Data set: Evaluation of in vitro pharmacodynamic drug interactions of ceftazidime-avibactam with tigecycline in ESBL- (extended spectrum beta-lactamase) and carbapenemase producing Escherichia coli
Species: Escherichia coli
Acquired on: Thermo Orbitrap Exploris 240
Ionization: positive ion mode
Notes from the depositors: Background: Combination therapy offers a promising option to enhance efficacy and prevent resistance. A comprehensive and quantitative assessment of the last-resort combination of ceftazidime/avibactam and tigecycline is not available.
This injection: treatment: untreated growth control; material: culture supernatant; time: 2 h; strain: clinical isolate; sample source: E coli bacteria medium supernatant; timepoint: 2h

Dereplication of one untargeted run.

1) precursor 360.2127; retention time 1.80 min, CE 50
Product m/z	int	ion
183.1129	12.8	C9H15N2O2+
150.0586	11.9
133.0322	9.7
104.0526	15.0
86.0964	25.3	C5H12N+
84.0443	21.7	C4H6NO+
72.0807	31.3	C4H10N+
70.0650	100.0	C4H8N+
61.0105	9.4
56.0495	18.4	C3H6N+
-> Likely formula C16H29N3O6 ([M+H]+, ion C16H30N3O6+).

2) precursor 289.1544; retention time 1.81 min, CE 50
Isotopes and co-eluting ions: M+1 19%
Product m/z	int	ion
289.1543	15.9	precursor
243.1490	30.7	C15H19N2O+ (loss of CH2O2)
192.1018	45.9	C11H14NO2+ (loss of C5H7NO)
160.0759	12.1	C10H10NO+
158.0599	55.6	C10H8NO+
146.0964	47.0	C10H12N+
132.0443	13.5	C8H6NO+
130.0650	32.3	C9H8N+
120.0807	12.0	C8H10N+
70.0650	100.0	C4H8N+
-> Likely formula C16H20N2O3 ([M+H]+, ion C16H21N2O3+).

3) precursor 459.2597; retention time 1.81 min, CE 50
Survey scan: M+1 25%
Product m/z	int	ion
360.1917	6.5	C19H26N3O4+ (loss of C5H9NO)
283.8175	2.3
263.1380	13.6	C14H19N2O3+
197.1290	5.2	C10H17N2O2+
169.1338	9.5	C9H17N2O+
98.0602	6.9	C5H8NO+
86.0961	4.8	C5H12N+
72.0808	15.1	C4H10N+
70.0650	100.0	C4H8N+
-> Likely formula C24H34N4O5 ([M+H]+, ion C24H35N4O5+). Likely class: Polypeptides.
Chance of each structure for C24H34N4O5 [M+H]+: CC(C)C(N)C(=O)N1CCCC1C(=O)N1CCCC1C(=O)NC(Cc1ccccc1)C(=O)O (in silico) 22%; something else 78%

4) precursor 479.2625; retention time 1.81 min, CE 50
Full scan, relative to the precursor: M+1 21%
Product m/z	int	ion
320.3030	10.4
287.1286	11.4	C15H22KNO2+•
251.1504	25.8	C12H19N4O2+
223.1552	26.9	C11H19N4O+
183.9742	9.1
178.1335	21.2	C10H16N3+
110.0712	100.0	C5H8N3+
95.0603	17.4	C5H7N2+
86.0964	16.3	C5H12N+
70.0650	44.1	C4H8N+
-> Likely formula C22H40N4O5 ([M+K]+, ion C22H40KN4O5+). Another ion of the same compound would help confirm this.

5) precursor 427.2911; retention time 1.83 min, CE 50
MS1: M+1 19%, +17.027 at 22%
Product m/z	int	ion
397.9655	3.2
217.1532	3.3
215.1397	20.4	C10H19N2O3+
169.1343	5.4	C9H17N2O+
132.9085	3.7
112.1122	3.8
86.0965	15.2	C5H12N+
73.0534	3.2
72.0807	21.8	C4H10N+
70.0650	100.0	C4H8N+
-> Likely formula C21H38N4O5 ([M+H]+, ion C21H39N4O5+).

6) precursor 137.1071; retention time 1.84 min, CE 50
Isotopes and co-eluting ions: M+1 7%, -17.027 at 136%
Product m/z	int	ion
137.1072	100.0	precursor
122.0836	3.5	C7H10N2+•
103.9176	0.8
96.0807	2.6	C6H10N+ (loss of C2H3N)
73.9137	1.0
69.0698	1.9	C5H9+ (loss of C3H4N2)
55.0541	2.8	C4H7+ (loss of C4H6N2)
42.0338	2.2	C2H4N+ (loss of C6H9N)
-> Composition C8H13N2+; not identified further.

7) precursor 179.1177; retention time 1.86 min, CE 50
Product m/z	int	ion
179.1177	100.0	precursor
164.0943	13.0	C9H12N2O+•
163.0867	3.9	C9H11N2O+ (loss of CH4)
151.0867	3.5	C8H11N2O+ (loss of C2H4)
123.0917	5.4	C7H11N2+ (loss of C3H4O)
111.0918	2.4	C6H11N2+ (loss of C4H4O)
-> Composition C10H15N2O+; not identified further.

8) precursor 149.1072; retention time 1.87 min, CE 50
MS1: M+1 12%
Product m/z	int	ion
149.1072	100.0	precursor
139.0863	3.0
125.0711	1.0
121.0758	3.0	C7H9N2+ (loss of C2H4)
108.0441	1.1
107.0604	3.7	C6H7N2+ (loss of C3H6)
80.0493	3.8	C5H6N+ (loss of C4H7N)
66.0072	0.9
63.9525	1.1
55.0763	0.9
-> Composition C9H13N2+; not identified further.

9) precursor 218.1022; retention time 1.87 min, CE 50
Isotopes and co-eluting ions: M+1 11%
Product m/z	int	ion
218.1019	16.1	precursor
188.0923	9.6	C8H14NO4+ (loss of CH2O)
174.0759	100.0	C7H12NO4+ (loss of C2H4O)
132.0651	17.5	C5H10NO3+ (loss of C4H6O2)
126.0550	63.7	C6H8NO2+ (loss of C3H8O3)
84.0443	30.5	C4H6NO+
73.0841	14.4
72.0806	19.5	C4H10N+
57.0335	25.5	C3H5O+
56.0494	18.4	C3H6N+
-> Composition C9H16NO5+; not identified further.

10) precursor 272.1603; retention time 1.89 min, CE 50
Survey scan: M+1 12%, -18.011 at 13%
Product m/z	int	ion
255.1501	3.5
229.1534	3.7
209.1296	9.3
141.0658	24.8	C6H9N2O2+
125.0713	6.2	C6H9N2O+
113.0708	38.8	C5H9N2O+
98.0960	3.1
86.0965	3.3
72.0808	3.3
70.0650	100.0	C4H8N+
-> Likely formula C12H21N3O4 ([M+H]+, ion C12H22N3O4+).
Chance of each structure for C12H21N3O4 [M+H]+: CCC(C)C(NC(=O)C1CCCN1C(N)=O)C(=O)O (in silico) 14%; CC(C)CC(NC(=O)C1CCCN1C(N)=O)C(=O)O (in silico) 3%; something else 83%

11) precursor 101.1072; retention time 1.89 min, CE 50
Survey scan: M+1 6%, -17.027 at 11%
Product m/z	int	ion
101.1072	100.0	precursor
84.0806	28.6	C5H10N+ (loss of NH3)
72.0680	4.0
71.0606	1.7	C3H7N2+ (loss of C2H6)
59.0603	1.9	C2H7N2+ (loss of C3H6)
57.0698	15.6	C4H9+ (loss of CH4N2)
56.0493	2.8	C3H6N+ (loss of C2H7N)
43.0541	3.8	C3H7+ (loss of C2H6N2)
42.0337	7.0	C2H4N+ (loss of C3H9N)
41.0384	2.3	C3H5+ (loss of C2H8N2)
-> Likely formula C5H12N2 ([M+H]+, ion C5H13N2+).
Chance of each structure for C5H12N2 [M+H]+: pentanimidamide, CCCCC(=N)N 48%; 2-methylbutanimidamide, CCC(C)C(=N)N 3%; something else 49%

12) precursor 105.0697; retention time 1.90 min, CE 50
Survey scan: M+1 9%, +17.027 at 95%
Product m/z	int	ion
105.0697	100.0	precursor
103.0541	17.5
95.0489	5.9
79.0541	25.5	C6H7+ (loss of C2H2)
77.0384	10.8	C6H5+ (loss of C2H4)
42.0337	1.2
-> Composition C8H9+; not identified further. May be an in-source fragment.
